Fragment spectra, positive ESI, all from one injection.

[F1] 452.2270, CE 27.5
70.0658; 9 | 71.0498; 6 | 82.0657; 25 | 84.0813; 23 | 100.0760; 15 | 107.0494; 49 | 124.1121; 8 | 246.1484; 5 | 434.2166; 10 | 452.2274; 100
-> Fragments: 107.0494 C7H7O+, 100.0760 C5H10NO+, 84.0813 C5H10N+, 82.0657 C5H8N+. Ion formula C23H34NO8+; adduct and structure open. (p = 0.95).

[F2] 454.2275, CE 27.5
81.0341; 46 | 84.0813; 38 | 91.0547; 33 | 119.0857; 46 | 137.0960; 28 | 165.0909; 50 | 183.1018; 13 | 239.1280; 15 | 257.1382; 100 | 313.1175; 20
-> Ion formula C19H36NO11+; adduct and structure open. (p = 0.98).

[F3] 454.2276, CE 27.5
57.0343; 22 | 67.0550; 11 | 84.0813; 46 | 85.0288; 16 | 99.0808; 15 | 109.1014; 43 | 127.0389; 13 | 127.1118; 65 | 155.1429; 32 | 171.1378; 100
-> Assigned ions: 171.1378 C10H19O2+, 155.1429 C10H19O+, 127.1118 C8H15O+, 109.1014 C8H13+. Ion formula C19H36NO11+; adduct and structure open. (p = 0.97).

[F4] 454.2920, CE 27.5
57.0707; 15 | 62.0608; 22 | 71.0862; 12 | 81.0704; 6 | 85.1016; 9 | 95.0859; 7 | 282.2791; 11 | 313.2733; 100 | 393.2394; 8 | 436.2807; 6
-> Peaks explained: 313.2733 C19H37O3+, 282.2791 C18H36NO+, 85.1016 C6H13+, 71.0862 C5H11+, 62.0608 C2H8NO+, 57.0707 C4H9+. Level 3: LPE 16:0 | C21H44NO7P | [M+H]+.

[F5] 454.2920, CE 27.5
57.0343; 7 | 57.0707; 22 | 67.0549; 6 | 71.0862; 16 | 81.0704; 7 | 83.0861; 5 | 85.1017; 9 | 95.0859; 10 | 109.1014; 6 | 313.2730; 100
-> Peaks explained: 313.2730 C19H37O3+, 95.0859 C7H11+, 85.1017 C6H13+, 71.0862 C5H11+, 57.0707 C4H9+, 57.0343 C3H5O+. lysophosphatidylethanolamine; LPE 16:0; C21H44NO7P; [M+H]+.

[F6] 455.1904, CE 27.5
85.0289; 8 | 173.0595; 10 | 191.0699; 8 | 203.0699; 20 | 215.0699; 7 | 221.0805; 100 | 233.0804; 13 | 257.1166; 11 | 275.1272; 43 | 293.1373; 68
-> Peaks explained: 275.1272 C16H19O4+, 221.0805 C12H13O4+, 203.0699 C12H11O3+. Ion formula C22H31O10+; adduct and structure open. (p = 0.99).

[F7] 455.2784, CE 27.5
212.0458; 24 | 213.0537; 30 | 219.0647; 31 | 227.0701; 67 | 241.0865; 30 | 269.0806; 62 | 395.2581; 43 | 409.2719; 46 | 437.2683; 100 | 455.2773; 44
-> Fragment formulas: 437.2683 C28H37O4+, 395.2581 C26H35O3+, 269.0806 C16H13O4+, 241.0865 C15H13O3+, 227.0701 C14H11O3+, 219.0647 C12H11O4+. Ion formula C28H39O5+; adduct and structure open. (p = 0.93).

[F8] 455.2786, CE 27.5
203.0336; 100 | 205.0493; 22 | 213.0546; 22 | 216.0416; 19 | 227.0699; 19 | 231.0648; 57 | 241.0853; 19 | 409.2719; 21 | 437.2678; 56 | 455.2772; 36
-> Assigned ions: 437.2678 C28H37O4+, 231.0648 C13H11O4+, 205.0493 C11H9O4+, 203.0336 C11H7O4+. Best ion formula, uncertain: C28H39O5+. (p = 0.88).

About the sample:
Source given for the study: Coriandrum sativum
Instrument: Q Exactive
Project: Reference metabolome of Coriandrum sativum, several tissues, redundant spectra removed
